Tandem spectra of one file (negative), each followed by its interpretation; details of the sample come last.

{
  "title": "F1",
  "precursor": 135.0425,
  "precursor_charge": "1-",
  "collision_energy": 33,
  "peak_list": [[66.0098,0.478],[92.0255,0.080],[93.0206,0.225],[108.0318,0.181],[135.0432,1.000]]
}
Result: Ion C4H3N6-, likely [M-H]- of C4H4N6; structure open. Confidence 0.99. Retention time: 5.0 min.

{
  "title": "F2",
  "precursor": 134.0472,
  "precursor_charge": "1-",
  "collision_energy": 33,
  "peak_list": [[66.0099,0.188],[92.0258,0.025,"C4H2N3- (CH2N2 lost)"],[93.0209,0.034],[107.0241,0.138],[107.0365,0.106,"C4H3N4- (HCN lost)"],[114.0247,0.092],[134.0475,1.000,"precursor"]]
}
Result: Composition C5H4N5-; not identified further. Confidence 1.00. Retention time: 5.0 min.

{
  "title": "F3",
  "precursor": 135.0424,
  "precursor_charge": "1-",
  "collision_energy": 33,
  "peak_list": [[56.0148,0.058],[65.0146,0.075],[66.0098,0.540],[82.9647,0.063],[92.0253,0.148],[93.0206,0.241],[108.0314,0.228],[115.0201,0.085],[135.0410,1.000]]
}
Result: Ion C4H3N6-, likely [M-H]- of C4H4N6; structure open. Confidence 0.96. Retention time: 5.1 min.

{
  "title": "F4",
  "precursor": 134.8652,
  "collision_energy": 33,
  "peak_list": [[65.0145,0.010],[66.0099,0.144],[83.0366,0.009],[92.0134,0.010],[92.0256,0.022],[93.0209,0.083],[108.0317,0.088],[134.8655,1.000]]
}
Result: Unassigned. Retention time: 5.1 min.

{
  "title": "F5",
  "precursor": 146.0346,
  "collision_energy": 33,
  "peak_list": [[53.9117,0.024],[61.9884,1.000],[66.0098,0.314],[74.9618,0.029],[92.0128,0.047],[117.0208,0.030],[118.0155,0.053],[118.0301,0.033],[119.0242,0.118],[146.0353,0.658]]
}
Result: No annotation. Retention time: 5.1 min.

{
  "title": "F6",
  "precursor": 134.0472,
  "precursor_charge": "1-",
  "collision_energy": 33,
  "peak_list": [[50.0705,0.009],[52.8961,0.011],[66.0098,0.101],[88.1201,0.011],[92.0252,0.022,"C4H2N3- (CH2N2 lost)"],[93.0206,0.018],[107.0237,0.066],[107.0363,0.112,"C4H3N4- (HCN lost)"],[134.0472,1.000,"precursor"]]
}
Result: Ion C5H4N5-, likely [M-H]- of C5H5N5; structure open. Confidence 0.98. Retention time: 5.1 min.
Possible structures for C5H5N5 [M-H]- (probability): Adenine, Nc1nc[nH]c2ncnc1-2 (37%) | none of these (63%)

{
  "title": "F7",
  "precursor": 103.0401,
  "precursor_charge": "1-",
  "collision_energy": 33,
  "peak_list": [[57.0345,0.109,"C3H5O- (CH2O2 lost)"],[59.0138,1.000,"C2H3O2- (C2H4O lost)"],[73.0296,0.336,"C3H5O2- (CH2O lost)"],[76.0067,0.111],[103.0400,0.844,"precursor"]]
}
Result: Composition C4H7O3-; not identified further. Likely class: Organooxygen compounds. Confidence 1.00. Retention time: 5.1 min.

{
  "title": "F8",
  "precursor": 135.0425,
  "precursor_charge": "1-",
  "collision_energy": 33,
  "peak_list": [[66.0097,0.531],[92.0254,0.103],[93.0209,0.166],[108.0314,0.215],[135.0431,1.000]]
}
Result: Ion C4H3N6-, likely [M-H]- of C4H4N6; structure open. Confidence 0.99. Retention time: 5.2 min.

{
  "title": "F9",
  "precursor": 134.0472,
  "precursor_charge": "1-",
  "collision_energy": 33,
  "peak_list": [[66.0098,0.097],[92.0253,0.025,"C4H2N3- (CH2N2 lost)"],[93.0210,0.014],[107.0237,0.090],[107.0363,0.118,"C4H3N4- (HCN lost)"],[134.0472,1.000,"precursor"]]
}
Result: Ion C5H4N5-, likely [M-H]- of C5H5N5; structure open. Confidence 0.99. Retention time: 5.2 min.
Possible structures for C5H5N5 [M-H]- (probability): Adenine, Nc1nc[nH]c2ncnc1-2 (38%) | none of these (62%)

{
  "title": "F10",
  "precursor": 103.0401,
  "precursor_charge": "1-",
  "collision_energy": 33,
  "peak_list": [[57.0347,0.106,"C3H5O- (CH2O2 lost)"],[59.0138,1.000,"C2H3O2- (C2H4O lost)"],[73.0296,0.215,"C3H5O2- (CH2O lost)"],[76.0067,0.127],[103.0401,0.856,"precursor"]]
}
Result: Composition C4H7O3-; not identified further. Likely class: Organooxygen compounds. Confidence 1.00. Retention time: 5.2 min.

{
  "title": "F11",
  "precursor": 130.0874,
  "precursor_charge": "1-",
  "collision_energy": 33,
  "peak_list": [[61.9882,0.033],[86.0067,0.015],[88.0402,0.077,"C3H6NO2- (C3H6 lost)"],[130.0873,1.000,"precursor"]]
}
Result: Composition C6H12NO2-; not identified further. Confidence 0.99. Retention time: 5.2 min.

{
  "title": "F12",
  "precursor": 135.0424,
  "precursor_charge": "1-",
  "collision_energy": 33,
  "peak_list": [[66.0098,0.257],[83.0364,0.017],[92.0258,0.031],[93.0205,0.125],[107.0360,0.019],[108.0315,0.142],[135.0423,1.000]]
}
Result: Ion C4H3N6-, likely [M-H]- of C4H4N6; structure open. Confidence 0.99. Retention time: 5.3 min.

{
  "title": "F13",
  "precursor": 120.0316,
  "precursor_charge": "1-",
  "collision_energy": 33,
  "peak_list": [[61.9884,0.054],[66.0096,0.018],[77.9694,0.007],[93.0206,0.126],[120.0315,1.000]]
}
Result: Composition C4H2N5-; not identified further. Confidence 1.00. Retention time: 5.3 min.

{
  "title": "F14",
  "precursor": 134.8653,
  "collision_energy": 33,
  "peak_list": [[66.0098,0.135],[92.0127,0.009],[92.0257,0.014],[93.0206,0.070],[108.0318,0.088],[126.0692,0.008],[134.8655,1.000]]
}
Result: No confident match or formula. Retention time: 5.3 min.

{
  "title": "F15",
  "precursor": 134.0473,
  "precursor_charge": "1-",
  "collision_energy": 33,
  "peak_list": [[66.0098,0.099],[92.0255,0.034,"C4H2N3- (CH2N2 lost)"],[93.0202,0.015],[107.0242,0.076],[107.0362,0.116,"C4H3N4- (HCN lost)"],[119.0751,0.012],[134.0471,1.000,"precursor"]]
}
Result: Composition C5H4N5-; not identified further. Confidence 1.00. Retention time: 5.3 min.

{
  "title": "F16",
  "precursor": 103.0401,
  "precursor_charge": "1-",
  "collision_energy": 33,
  "peak_list": [[54.0854,0.067],[57.0346,0.175,"C3H5O- (CH2O2 lost)"],[59.0139,1.000,"C2H3O2- (C2H4O lost)"],[73.0297,0.239,"C3H5O2- (CH2O lost)"],[76.0069,0.251],[103.0401,0.964,"precursor"]]
}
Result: Composition C4H7O3-; not identified further. Likely class: Organooxygen compounds. Confidence 1.00. Retention time: 5.3 min.

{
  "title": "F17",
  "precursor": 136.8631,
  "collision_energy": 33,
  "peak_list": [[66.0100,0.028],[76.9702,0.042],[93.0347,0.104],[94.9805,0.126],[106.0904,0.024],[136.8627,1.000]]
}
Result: No annotation. Retention time: 5.3 min.

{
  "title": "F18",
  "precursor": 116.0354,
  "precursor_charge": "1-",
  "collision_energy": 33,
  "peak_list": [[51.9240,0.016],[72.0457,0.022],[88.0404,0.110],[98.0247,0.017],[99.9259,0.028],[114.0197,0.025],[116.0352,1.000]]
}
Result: No annotation. Retention time: 5.3 min.

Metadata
Instrument: Thermo Orbitrap Exploris 120
This injection: run type: pooled QC; material: Colon; chromatography: HILIC; ACQUITY UPLC BEH Amide (150 x 2.1 mm, 1.7 μm)
Data set: The colon tissues from TIGARf/f mice,DSS-induced TIGARf/f mice,TIGARf/fVil1-Cre mice and DSS-induced TIGARf/fVil1-Cre mice
